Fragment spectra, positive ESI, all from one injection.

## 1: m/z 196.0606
71.9291:4 72.9370:3 89.9400:5 105.9350:22 117.9345:7 121.0285:100[C7H5O2+] 131.9502:6 149.9611:25 151.0753:3 163.9765:3 167.9721:4 179.0705:18
Annotation: Composition C9H10NO4+; not identified further. (p = 1.00). RT 4.3 min. CE 32.

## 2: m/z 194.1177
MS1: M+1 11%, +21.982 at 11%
59.0491:1 94.0653:35[C6H8N+] 103.9396:1 135.0439:1 147.9649:2 194.1177:100[precursor]
Annotation: Composition C11H16NO2+; not identified further. (p = 0.99). RT 4.3 min. CE 32.

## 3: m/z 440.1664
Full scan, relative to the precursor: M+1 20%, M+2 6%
70.0653:9[C4H8N+] 84.0444:28[C4H6NO+] 84.0808:11[C5H10N+] 86.0964:12[C5H12N+] 110.0715:20[C5H8N3+] 123.0444:15[C7H7O2+] 130.0502:22[C5H8NO3+] 136.0759:62[C8H10NO+] 147.0436:12[C9H7O2+] 165.0549:72[C9H9O3+] 168.0643:9 182.0810:100[C9H12NO3+] 201.1238:8[C9H17N2O3+] 202.0864:20[C12H12NO2+] 248.0925:14[C13H14NO4+] 294.0991:13 311.1253:50 440.1637:8[precursor]
Annotation: C19H26N3O9+; most likely C19H25N3O9 as [M+H]+. No structure assigned. Class: Carboxylic acids and derivatives. (p = 0.99). RT 4.3 min. CE 32.
Structure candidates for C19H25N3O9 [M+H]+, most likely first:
- NC(CCC(=O)NC(CCC(=O)NC(Cc1ccc(O)cc1)C(=O)O)C(=O)O)C(=O)O (in silico) (0.15)
- NC(CCC(=O)NC(CCC(=O)O)C(=O)NC(Cc1ccc(O)cc1)C(=O)O)C(=O)O (in silico) (0.03)
- something else (0.82)

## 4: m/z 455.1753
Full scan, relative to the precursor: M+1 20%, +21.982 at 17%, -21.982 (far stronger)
70.0654:4[C4H8N+] 84.0810:9[C5H10N+] 129.1028:9[C6H13N2O+] 156.0271:9[C4H7NNaO4+] 166.0109:7[C5H5NNaO4+] 168.1136:6[C8H14N3O+] 196.1075:5[C9H14N3O2+] 227.0640:30[C7H12N2NaO5+] 251.1000:9[C10H16N2NaO4+] 269.1110:15[C10H18N2NaO5+] 279.0948:5[C11H16N2NaO5+] 294.1422:18[C12H21N3NaO4+] 340.1483:28[C13H23N3NaO6+] 366.1276:52[C14H21N3NaO7+] 384.1395:13 446.2633:11 446.7598:4 455.1726:100[precursor]
Annotation: C17H28N4NaO9+; most likely C17H28N4O9 as [M+Na]+. No structure assigned. Class: Polypeptides. (p = 1.00). RT 4.4 min. CE 32.
Structure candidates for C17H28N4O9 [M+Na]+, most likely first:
- CC(C)CC(NC(=O)C(N)CC(=O)O)C(=O)NC(CC(=O)O)C(=O)NC(C)C(=O)O (in silico) (0.10)
- something else (0.90)

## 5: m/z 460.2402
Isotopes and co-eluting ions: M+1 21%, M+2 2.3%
72.0809:52[C4H10N+] 87.0554:2 127.0867:11[C6H11N2O+] 141.1025:18[C7H13N2O+] 148.0605:19[C5H10NO4+] 169.0973:17[C8H13N2O2+] 171.1502:3 181.1341:2 186.1239:100[C8H16N3O2+] 214.1186:63[C9H16N3O3+] 247.1289:55[C10H19N2O5+] 254.1495:2 296.1617:2 313.1873:27[C14H25N4O4+] 356.1821:3 460.2397:3[precursor]
Annotation: C19H34N5O8+; most likely C19H33N5O8 as [M+H]+. No structure assigned. Class: Polypeptides. (p = 1.00). RT 4.4 min. CE 32.
Structure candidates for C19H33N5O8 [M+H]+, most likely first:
- CC(C)C(NC(=O)C(N)CC(N)=O)C(=O)NC(C(=O)NC(CCC(=O)O)C(=O)O)C(C)C (in silico) (0.19)
- something else (0.81)

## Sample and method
Species: Homo sapiens
Mass spectrometer: Thermo Q Exactive HF-X Orbitrap
Birth outcome: Not-live birth
Clinical group: low semen quality
Material: seminal plasma
This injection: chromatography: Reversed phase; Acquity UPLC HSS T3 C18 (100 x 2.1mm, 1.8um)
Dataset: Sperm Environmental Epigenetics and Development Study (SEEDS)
